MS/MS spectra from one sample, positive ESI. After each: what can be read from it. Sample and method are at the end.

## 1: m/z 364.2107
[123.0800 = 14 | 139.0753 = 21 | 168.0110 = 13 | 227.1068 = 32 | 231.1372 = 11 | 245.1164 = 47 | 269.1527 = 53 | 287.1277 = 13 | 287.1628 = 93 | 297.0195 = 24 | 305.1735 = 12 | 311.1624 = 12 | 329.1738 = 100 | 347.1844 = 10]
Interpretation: C20H30NO5+; most likely C20H26O5 as [M+NH4]+. No structure assigned. Confidence 0.98. Retention time: 3.5 min.
Assigned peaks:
  m/z 123.0800 C8H11O+
  m/z 139.0753 C8H11O2+
  m/z 231.1372 C15H19O2+
  m/z 245.1164 C15H17O3+
  m/z 269.1527 C18H21O2+
  m/z 287.1277 C17H19O4+
  m/z 287.1628 C18H23O3+
  m/z 305.1735 C18H25O4+
  m/z 311.1624 C20H23O3+
  m/z 329.1738 C20H25O4+
  m/z 347.1844 C20H27O5+

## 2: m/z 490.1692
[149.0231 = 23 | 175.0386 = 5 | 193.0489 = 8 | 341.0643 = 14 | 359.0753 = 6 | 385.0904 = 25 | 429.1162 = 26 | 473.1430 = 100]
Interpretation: C24H28NO10+; most likely C24H24O10 as [M+NH4]+. No structure assigned. Class: Carboxylic acids and derivatives. Confidence 0.98. Retention time: 3.9 min.
Assigned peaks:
  m/z 149.0231 C8H5O3+
  m/z 175.0386 C10H7O3+
  m/z 193.0489 C10H9O4+
  m/z 341.0643 C18H13O7+
  m/z 359.0753 C18H15O8+
  m/z 385.0904 C20H17O8+
  m/z 429.1162 C22H21O9+
  m/z 473.1430 C24H25O10+
Possible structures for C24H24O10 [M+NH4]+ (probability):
  O=C1OCCOCCOC(=O)c2ccc(cc2)C(=O)OCCOCCOC(=O)c2ccc1cc2: 0.22
  O=C1OCCOCCOC(=O)c2cccc(c2)C(=O)OCCOCCOC(=O)c2cccc1c2: 0.13
  O=C1OCCOCCOC(=O)c2ccccc2C(=O)OCCOCCOC(=O)c2ccccc21: 0.05
  not listed: 0.60

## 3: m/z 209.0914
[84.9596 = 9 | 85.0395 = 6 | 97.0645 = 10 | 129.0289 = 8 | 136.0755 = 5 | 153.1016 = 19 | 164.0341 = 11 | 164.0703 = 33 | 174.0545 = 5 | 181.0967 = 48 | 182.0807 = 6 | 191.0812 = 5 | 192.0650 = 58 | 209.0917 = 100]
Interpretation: Ion formula C10H13N2O3+; adduct and structure open. Confidence 1.00. Retention time: 2.8 min.
Assigned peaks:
  m/z 85.0395 C3H5N2O+
  m/z 97.0645 C6H9O+
  m/z 129.0289 C4H5N2O3+
  m/z 136.0755 C8H10NO+
  m/z 153.1016 C8H13N2O+
  m/z 164.0341 C8H6NO3+
  m/z 164.0703 C9H10NO2+
  m/z 174.0545 C10H8NO2+
  m/z 181.0967 C9H13N2O2+
  m/z 182.0807 C9H12NO3+
  m/z 191.0812 C10H11N2O2+
  m/z 192.0650 C10H10NO3+
  m/z 209.0917 C10H13N2O3+ precursor
Possible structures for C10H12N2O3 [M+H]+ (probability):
  Allobarbital, C=CCC1(CC=C)C(=O)NC(=O)NC1=O: 0.20
  not listed: 0.80

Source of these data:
Organism: Homo sapiens
MS platform: Q Exactive
Extract: methanol-water (1:1)
Material: tooth powder
Clinical group: no disease reported
Method: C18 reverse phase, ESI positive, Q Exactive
Title: phase2 1000 teeth
